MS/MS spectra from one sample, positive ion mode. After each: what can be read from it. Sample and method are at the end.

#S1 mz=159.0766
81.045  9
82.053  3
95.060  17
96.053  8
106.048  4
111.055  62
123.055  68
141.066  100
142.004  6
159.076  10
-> No confident match or formula. Observed at 7.4 min. Energy setting: 30.

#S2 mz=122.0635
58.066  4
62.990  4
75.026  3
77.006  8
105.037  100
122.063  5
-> Ion formula C4H12NOS+; adduct and structure open. Observed at 7.4 min. Energy setting: 30.
Assigned peaks: 58.066: C3H8N+ loss of CH4OS | 62.990: CH3OS+ loss of C3H9N | 77.006: C2H5OS+ loss of C2H7N | 105.037: C4H9OS+ loss of NH3 | 122.063: precursor

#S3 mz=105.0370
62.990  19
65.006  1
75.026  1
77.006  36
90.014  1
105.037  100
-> Ion formula C4H9OS+; adduct and structure open. Observed at 7.4 min. Energy setting: 30.
Assigned peaks: 62.990: CH3OS+ loss of C3H6 | 77.006: C2H5OS+ loss of C2H4 | 105.037: precursor

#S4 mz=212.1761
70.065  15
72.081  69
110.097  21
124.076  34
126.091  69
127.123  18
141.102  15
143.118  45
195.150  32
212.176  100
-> Likely formula C11H21N3O ([M+H]+, ion C11H22N3O+). Observed at 7.4 min. Energy setting: 30.
Chance of each structure for C11H21N3O [M+H]+: C#CCC(=O)NCCCNCCCCN (in silico), p=0.14 | other, p=0.86
Assigned peaks: 70.065: C4H8N+ | 72.081: C4H10N+ | 110.097: C7H12N+ | 124.076: C7H10NO+ loss of C4H12N2 | 126.091: C7H12NO+ loss of C4H10N2 | 127.123: C7H15N2+ loss of C4H7NO | 141.102: C7H13N2O+ loss of C4H9N | 143.118: C7H15N2O+ loss of C4H7N | 195.150: C11H19N2O+ loss of NH3 | 212.176: precursor

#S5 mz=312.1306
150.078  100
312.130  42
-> Likely formula C12H17N5O5 ([M+H]+, ion C12H18N5O5+). Observed at 7.4 min. Energy setting: 30.
Chance of each structure for C12H17N5O5 [M+H]+: CNc1ncnc2c1ncn2C1OC(CO)C(O)C(O)C1O, p=0.15 | other, p=0.85
Assigned peaks: 150.078: C6H8N5+ | 312.130: precursor

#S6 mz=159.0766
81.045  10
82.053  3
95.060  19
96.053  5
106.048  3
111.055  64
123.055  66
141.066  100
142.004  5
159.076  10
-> Ion formula C6H11N2O3+; adduct and structure open. Likely class: Azoles. Observed at 7.4 min. Energy setting: 30.
Assigned peaks: 81.045: C4H5N2+ loss of C2H6O3 | 95.060: C5H7N2+ loss of CH2O2 + H2O | 111.055: C5H7N2O+ loss of CH4O2 | 123.055: C6H7N2O+ loss of 2 H2O | 141.066: C6H9N2O2+ loss of H2O | 159.076: precursor

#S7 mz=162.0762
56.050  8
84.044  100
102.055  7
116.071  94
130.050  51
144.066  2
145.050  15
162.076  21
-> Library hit: Glutamic acid gamma methyl ester; C6H11NO4; [M+H]+; COC(=O)CCC(N)C(=O)O. Observed at 7.4 min. Energy setting: 30.
Assigned peaks: 56.050: C3H6N+ | 84.044: C4H6NO+ loss of C2H6O3 | 102.055: C4H8NO2+ loss of C2H4O2 | 116.071: C5H10NO2+ loss of CH2O2 | 130.050: C5H8NO3+ loss of CH4O | 144.066: C6H10NO3+ loss of H2O | 145.050: C6H9O4+ loss of NH3 | 162.076: precursor

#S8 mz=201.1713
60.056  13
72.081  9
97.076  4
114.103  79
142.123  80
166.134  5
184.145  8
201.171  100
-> Level 3: related to the [M+NH4]+ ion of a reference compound, CC(O)CNCCc1c[nH]cn1, with +CH2 (+14.0157 Da). So [M+NH4]+ of C9H17N3O. Likely change: one more CH2 (methylated form or homolog). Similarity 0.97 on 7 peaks. Observed at 7.5 min. Energy setting: 30.
Assigned peaks: 72.081: C4H10N+ | 97.076: C5H9N2+ | 114.103: C5H12N3+ loss of C4H9NO | 142.123: C8H16NO+ loss of CH5N3 | 166.134: C9H16N3+ loss of H2O + NH3 | 184.145: C9H18N3O+ loss of NH3 | 201.171: precursor

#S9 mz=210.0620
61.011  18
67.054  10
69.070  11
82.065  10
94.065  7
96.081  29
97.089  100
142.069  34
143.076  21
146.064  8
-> The ion is best explained as C7H16NO2S2+. Observed at 7.5 min. Energy setting: 30.
Assigned peaks: 61.011: C2H5S+ | 67.054: C5H7+ | 69.070: C5H9+ | 82.065: C5H8N+ | 94.065: C6H8N+ | 96.081: C6H10N+ | 142.069: C7H12NS+ loss of H4O2S | 146.064: C6H12NOS+ loss of CH4OS

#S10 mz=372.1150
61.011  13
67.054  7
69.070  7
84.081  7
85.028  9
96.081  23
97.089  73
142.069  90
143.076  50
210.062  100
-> Likely formula C13H25NO7S2 ([M+H]+, ion C13H26NO7S2+). Likely class: Organooxygen compounds. Observed at 7.5 min. Energy setting: 30.
Assigned peaks: 61.011: C2H5S+ | 67.054: C5H7+ | 69.070: C5H9+ | 84.081: C5H10N+ | 85.028: C4H5O2+ | 96.081: C6H10N+ | 142.069: C7H12NS+ | 210.062: C7H16NO2S2+

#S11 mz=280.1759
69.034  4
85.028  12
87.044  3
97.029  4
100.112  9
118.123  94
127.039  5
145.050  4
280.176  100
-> Ion formula C12H26NO6+; adduct and structure open. Observed at 7.5 min. Energy setting: 30.
Assigned peaks: 69.034: C4H5O+ | 85.028: C4H5O2+ | 97.029: C5H5O2+ | 100.112: C6H14N+ | 118.123: C6H16NO+ | 127.039: C6H7O3+ | 280.176: precursor

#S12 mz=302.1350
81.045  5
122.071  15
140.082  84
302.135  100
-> Likely formula C12H19N3O6 ([M+H]+, ion C12H20N3O6+). Likely class: Organooxygen compounds. Observed at 7.5 min. Energy setting: 30.
Chance of each structure for C12H19N3O6 [M+H]+: Cc1ncc(COC2OC(CO)C(O)C(O)C2O)c(N)n1 (in silico), p=0.16 | other, p=0.84
Assigned peaks: 81.045: C4H5N2+ | 122.071: C6H8N3+ | 140.082: C6H10N3O+ | 302.135: precursor

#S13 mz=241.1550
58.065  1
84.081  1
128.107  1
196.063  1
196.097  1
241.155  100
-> Ion formula C12H21N2O3+; adduct and structure open. Observed at 7.5 min. Energy setting: 30.
Assigned peaks: 58.065: C3H8N+ | 84.081: C5H10N+ | 128.107: C7H14NO+ | 196.097: C10H14NO3+ loss of C2H7N | 241.155: precursor

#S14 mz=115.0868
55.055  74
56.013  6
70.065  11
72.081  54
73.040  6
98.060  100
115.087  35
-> Ion formula C5H11N2O+; adduct and structure open. Observed at 7.5 min. Energy setting: 30.
Assigned peaks: 55.055: C4H7+ loss of CH4N2O | 56.013: C2H2NO+ loss of C3H9N | 70.065: C4H8N+ loss of CH3NO | 72.081: C4H10N+ loss of HNCO | 73.040: C2H5N2O+ loss of C3H6 | 98.060: C5H8NO+ loss of NH3 | 115.087: precursor

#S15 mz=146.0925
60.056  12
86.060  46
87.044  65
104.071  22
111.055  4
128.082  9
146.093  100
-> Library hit: 4-guanidinobutanoic acid; C5H11N3O2; [M+H]+; NC(N)=NCCCC(=O)O. Class: Organic acids and derivatives / Carboxylic acids and derivatives. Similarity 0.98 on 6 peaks. Observed at 7.5 min. Energy setting: 30.
Assigned peaks: 86.060: C4H8NO+ loss of CH4N2O | 87.044: C4H7O2+ loss of CH5N3 | 104.071: C4H10NO2+ loss of CH2N2 | 111.055: C5H7N2O+ loss of H2O + NH3 | 128.082: C5H10N3O+ loss of H2O | 146.093: precursor

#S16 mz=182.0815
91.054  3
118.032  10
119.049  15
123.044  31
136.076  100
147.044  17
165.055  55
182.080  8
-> Neutral formula C9H11NO3 ([M+H]+); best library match Tyrosine, SMILES NC(Cc1ccc(O)cc1)C(=O)O. Compound class: Carboxylic acids and derivatives. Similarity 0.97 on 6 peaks. Observed at 7.5 min. Energy setting: 30.
Assigned peaks: 91.054: C7H7+ loss of C2H5NO3 | 119.049: C8H7O+ loss of CH5NO2 | 123.044: C7H7O2+ loss of C2H5NO | 136.076: C8H10NO+ loss of CH2O2 | 147.044: C9H7O2+ loss of H2O + NH3 | 165.055: C9H9O3+ loss of NH3 | 182.080: precursor

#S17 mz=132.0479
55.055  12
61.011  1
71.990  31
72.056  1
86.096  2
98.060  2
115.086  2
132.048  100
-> Ion formula C5H10NOS+; adduct and structure open. Likely class: Isothiocyanates. Possibly formed in the source. Observed at 7.6 min. Energy setting: 30.
Assigned peaks: 55.055: C4H7+ loss of CH3NOS | 71.990: C2H2NS+ loss of C3H8O | 98.060: C5H8NO+ loss of H2S | 132.048: precursor

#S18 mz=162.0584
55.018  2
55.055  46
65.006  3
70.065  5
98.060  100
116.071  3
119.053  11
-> Ion formula C6H12NO2S+; adduct and structure open. Observed at 7.6 min. Energy setting: 30.
Assigned peaks: 55.055: C4H7+ | 70.065: C4H8N+ loss of C2H4O2S | 98.060: C5H8NO+ loss of CH4OS | 119.053: C5H11OS+ loss of HNCO

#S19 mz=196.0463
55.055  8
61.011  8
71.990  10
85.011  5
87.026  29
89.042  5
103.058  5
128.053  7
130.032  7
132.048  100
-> Ion formula C6H14NO2S2+; adduct and structure open. Observed at 7.6 min. Energy setting: 30.
Assigned peaks: 55.055: C4H7+ | 61.011: C2H5S+ | 71.990: C2H2NS+ | 85.011: C4H5S+ | 87.026: C4H7S+ | 89.042: C4H9S+ | 103.058: C5H11S+ loss of CH3NO2S | 128.053: C6H10NS+ loss of H4O2S | 130.032: C5H8NOS+ loss of CH6OS | 132.048: C5H10NOS+ loss of CH4OS

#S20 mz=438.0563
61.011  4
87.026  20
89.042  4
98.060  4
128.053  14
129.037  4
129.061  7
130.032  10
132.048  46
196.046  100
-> Putatively Glucoraphanin (C12H23NO10S3, [M+H]+): C(CCS(C)=O)CC(=NOS(=O)(=O)O)SC1OC(CO)C(O)C(O)C1O. Belongs to Organic oxygen compounds / Organooxygen compounds. Observed at 7.6 min. Energy setting: 30.
Assigned peaks: 61.011: C2H5S+ | 87.026: C4H7S+ | 89.042: C4H9S+ | 98.060: C5H8NO+ | 128.053: C6H10NS+ | 129.037: C6H9OS+ | 130.032: C5H8NOS+ | 132.048: C5H10NOS+

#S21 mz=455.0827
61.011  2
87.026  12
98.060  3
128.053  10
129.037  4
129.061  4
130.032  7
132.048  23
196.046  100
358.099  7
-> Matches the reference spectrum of Glucoraphanin. Formula C12H23NO10S3, ion [M+NH4]+, structure CS(=O)CCCCC(=NOS(=O)(=O)O)SC1OC(CO)C(O)C(O)C1O. A positional isomer or stereoisomer could give the same spectrum. (Organic oxygen compounds > Organooxygen compounds). Observed at 7.6 min. Energy setting: 30.
Assigned peaks: 61.011: C2H5S+ | 87.026: C4H7S+ | 98.060: C5H8NO+ | 128.053: C6H10NS+ | 129.037: C6H9OS+ | 130.032: C5H8NOS+ | 132.048: C5H10NOS+ | 358.099: C12H24NO7S2+ loss of H3NO3S

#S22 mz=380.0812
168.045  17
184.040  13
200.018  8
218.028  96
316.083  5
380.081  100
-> Likely formula C12H23NO7S2 ([M+Na]+, ion C12H23NNaO7S2+). Likely class: Organooxygen compounds. Observed at 7.6 min. Energy setting: 30.
Chance of each structure for C12H23NO7S2 [M+Na]+: CS(=O)CCCCC(=NO)SC1OC(CO)C(O)C(O)C1O, p=0.47 | other, p=0.53
Assigned peaks: 200.018: C6H11NNaOS2+ | 218.028: C6H13NNaO2S2+ | 316.083: C11H19NNaO6S+ loss of CH4OS | 380.081: precursor

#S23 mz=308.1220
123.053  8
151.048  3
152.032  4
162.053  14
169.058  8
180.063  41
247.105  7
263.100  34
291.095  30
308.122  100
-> Likely formula C12H19N3O5 ([M+Na]+, ion C12H19N3NaO5+). Likely class: Carboxylic acids and derivatives. Observed at 7.6 min. Energy setting: 30.
Chance of each structure for C12H19N3O5 [M+Na]+: CC(=O)N1CCCC1C(=O)NC(CCC(N)=O)C(=O)O (in silico), p=0.20 | other, p=0.80
Assigned peaks: 123.053: C4H8N2NaO+ | 151.048: C5H8N2NaO2+ | 152.032: C5H7NNaO3+ | 162.053: C7H9NNaO2+ | 169.058: C5H10N2NaO3+ | 180.063: C7H11NNaO3+ | 247.105: C11H16N2NaO3+ loss of CH3NO2 | 263.100: C11H16N2NaO4+ loss of CH3NO | 291.095: C12H16N2NaO5+ loss of NH3 | 308.122: precursor

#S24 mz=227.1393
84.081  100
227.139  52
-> Likely formula C11H18N2O3 ([M+H]+, ion C11H19N2O3+). Likely class: Carboxylic acids and derivatives. Observed at 7.7 min. Energy setting: 30.
Chance of each structure for C11H18N2O3 [M+H]+: 1-(piperidine-2-carbonyl)pyrrolidine-2-carboxylic acid, O=C(O)C1CCCN1C(=O)C1CCCCN1, p=0.39 | other, p=0.61
Assigned peaks: 84.081: C5H10N+ | 227.139: precursor

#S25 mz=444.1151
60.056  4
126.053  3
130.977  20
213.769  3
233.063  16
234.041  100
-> Unassigned. Observed at 7.7 min. Energy setting: 30.

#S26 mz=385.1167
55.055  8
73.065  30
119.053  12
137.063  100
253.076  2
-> Ion formula C14H25O10S+; adduct and structure open. This ion alone may not settle the call. Observed at 7.7 min. Energy setting: 30.
Assigned peaks: 55.055: C4H7+ | 73.065: C4H9O+ | 119.053: C5H11OS+ | 137.063: C5H13O2S+

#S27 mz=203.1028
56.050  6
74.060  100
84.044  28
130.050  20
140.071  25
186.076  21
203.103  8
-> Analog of Glutamylglycine (NC(CCC(=O)NCC(=O)O)C(=O)O); mass difference -1.9793, +CH2 -O. So [M+H]+ of C8H14N2O4. The link is tentative. Observed at 7.7 min. Energy setting: 30.
Assigned peaks: 56.050: C3H6N+ | 74.060: C3H8NO+ | 84.044: C4H6NO+ | 130.050: C5H8NO3+ loss of C3H7NO | 140.071: C7H10NO2+ loss of CH5NO2 | 186.076: C8H12NO4+ loss of NH3 | 203.103: precursor

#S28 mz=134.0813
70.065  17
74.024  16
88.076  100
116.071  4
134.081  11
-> Likely formula C5H11NO3 ([M+H]+, ion C5H12NO3+). Likely class: Carboxylic acids and derivatives. Observed at 7.7 min. Energy setting: 30.
Chance of each structure for C5H11NO3 [M+H]+: 2-amino-4-hydroxypentanoic acid, CC(O)CC(N)C(=O)O, p=0.14 | CCC(O)C(N)C(=O)O, p=0.04 | 2-Amino-4-hydroxy-3-methylbutanoic acid, CC(CO)C(N)C(=O)O, p=0.04 | NC(CCCO)C(=O)O, p=0.04 | other, p=0.74
Assigned peaks: 70.065: C4H8N+ loss of CH2O2 + H2O | 74.024: C2H4NO2+ loss of C3H8O | 88.076: C4H10NO+ loss of CH2O2 | 116.071: C5H10NO2+ loss of H2O | 134.081: precursor

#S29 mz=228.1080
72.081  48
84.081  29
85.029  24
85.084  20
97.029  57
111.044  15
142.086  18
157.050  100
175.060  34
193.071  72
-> Ion formula C7H18NO7+; adduct and structure open. Observed at 7.7 min. Energy setting: 30.
Assigned peaks: 85.029: C4H5O2+ | 97.029: C5H5O2+ | 111.044: C6H7O2+ | 157.050: C7H9O4+ loss of H9NO3 | 175.060: C7H11O5+ loss of 2 H2O + NH3 | 193.071: C7H13O6+ loss of H2O + NH3

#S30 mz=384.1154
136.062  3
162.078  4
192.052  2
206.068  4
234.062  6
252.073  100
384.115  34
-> Neutral formula C14H17N5O8 ([M+H]+); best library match S-N6-succinyladenosine, SMILES O=C(O)CC(Nc1ncnc2c1ncn2C1OC(CO)C(O)C1O)C(=O)O. Belongs to Nucleosides, nucleotides, and analogues / Purine nucleosides. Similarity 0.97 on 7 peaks. Observed at 7.7 min. Energy setting: 30.
Assigned peaks: 136.062: C5H6N5+ protonated adenine | 162.078: C7H8N5+ | 192.052: C7H6N5O2+ | 206.068: C8H8N5O2+ | 234.062: C9H8N5O3+ | 252.073: C9H10N5O4+ | 384.115: precursor

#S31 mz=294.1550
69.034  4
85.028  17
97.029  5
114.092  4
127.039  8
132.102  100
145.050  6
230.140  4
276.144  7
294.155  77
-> Likely formula C12H23NO7 ([M+H]+, ion C12H24NO7+). Observed at 7.7 min. Energy setting: 30.
Assigned peaks: 85.028: C4H5O2+ | 97.029: C5H5O2+ | 114.092: C6H12NO+ | 127.039: C6H7O3+ | 132.102: C6H14NO2+ | 145.050: C6H9O4+ | 276.144: C12H22NO6+ loss of H2O | 294.155: precursor

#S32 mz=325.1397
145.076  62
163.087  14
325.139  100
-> Likely formula C15H20N2O6 ([M+H]+, ion C15H21N2O6+). Observed at 7.7 min. Energy setting: 30.
Assigned peaks: 145.076: C9H9N2+ | 163.087: C9H11N2O+ | 325.139: precursor

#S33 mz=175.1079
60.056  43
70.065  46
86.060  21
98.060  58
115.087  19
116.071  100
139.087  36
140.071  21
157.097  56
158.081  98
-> Likely formula C7H14N2O3 ([M+H]+, ion C7H15N2O3+). Likely class: Carboxylic acids and derivatives. Observed at 7.7 min. Energy setting: 30.
Assigned peaks: 70.065: C4H8N+ | 86.060: C4H8NO+ loss of C3H7NO2 | 98.060: C5H8NO+ loss of C2H7NO2 | 115.087: C5H11N2O+ loss of C2H4O2 | 116.071: C5H10NO2+ loss of C2H5NO | 139.087: C7H11N2O+ loss of 2 H2O | 140.071: C7H10NO2+ loss of H2O + NH3 | 157.097: C7H13N2O2+ loss of H2O | 158.081: C7H12NO3+ loss of NH3

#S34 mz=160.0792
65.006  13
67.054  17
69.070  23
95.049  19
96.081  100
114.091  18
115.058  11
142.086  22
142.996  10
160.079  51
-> Likely formula C7H13NOS ([M+H]+, ion C7H14NOS+). Observed at 7.7 min. Energy setting: 30.
Chance of each structure for C7H13NOS [M+H]+: 6-methylsulfinylhexanenitrile, C[S+]([O-])CCCCCC#N, p=0.41 | 6-(methylthio)hexanenitrile oxide, CSCCCCCC#[N+][O-], p=0.09 | other, p=0.50
Assigned peaks: 65.006: CH5OS+ loss of C6H9N | 67.054: C5H7+ loss of C2H7NOS | 69.070: C5H9+ loss of C2H5NOS | 95.049: C6H7O+ loss of CH7NS | 96.081: C6H10N+ loss of CH4OS | 114.091: C6H12NO+ loss of CH2S | 115.058: C6H11S+ loss of CH3NO | 160.079: precursor

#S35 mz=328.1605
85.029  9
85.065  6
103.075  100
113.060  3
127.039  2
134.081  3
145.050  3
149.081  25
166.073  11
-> Ion formula C12H26NO9+; adduct and structure open. Observed at 7.7 min. Energy setting: 30.
Assigned peaks: 85.029: C4H5O2+ | 85.065: C5H9O+ | 103.075: C5H11O2+ | 149.081: C6H13O4+

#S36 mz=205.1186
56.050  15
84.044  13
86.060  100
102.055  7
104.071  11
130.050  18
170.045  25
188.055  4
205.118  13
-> Likely formula C8H16N2O4 ([M+H]+, ion C8H17N2O4+). Likely class: Carboxylic acids and derivatives. Observed at 7.8 min. Energy setting: 30.
Assigned peaks: 56.050: C3H6N+ | 84.044: C4H6NO+ | 86.060: C4H8NO+ | 102.055: C4H8NO2+ | 104.071: C4H10NO2+ | 130.050: C5H8NO3+ loss of C3H9NO | 205.118: precursor

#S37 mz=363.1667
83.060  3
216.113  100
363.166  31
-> Likely formula C17H22N4O5 ([M+H]+, ion C17H23N4O5+). Likely class: Carboxylic acids and derivatives. Observed at 7.8 min. Energy setting: 30.
Assigned peaks: 216.113: C12H14N3O+ | 363.166: precursor

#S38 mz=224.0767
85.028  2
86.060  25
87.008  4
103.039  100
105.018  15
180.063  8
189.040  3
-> Ion formula C7H14NO7+; adduct and structure open. Observed at 7.8 min. Energy setting: 30.
Assigned peaks: 87.008: C3H3O3+ | 103.039: C4H7O3+ | 105.018: C3H5O4+

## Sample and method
Sample origin: Arabidopsis thaliana
Mass spectrometer: Thermo Q Exactive HF hybrid Orbitrap
This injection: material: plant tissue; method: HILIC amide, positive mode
Project: Arabidopsis Nit1 knockout metabolomics
Accession: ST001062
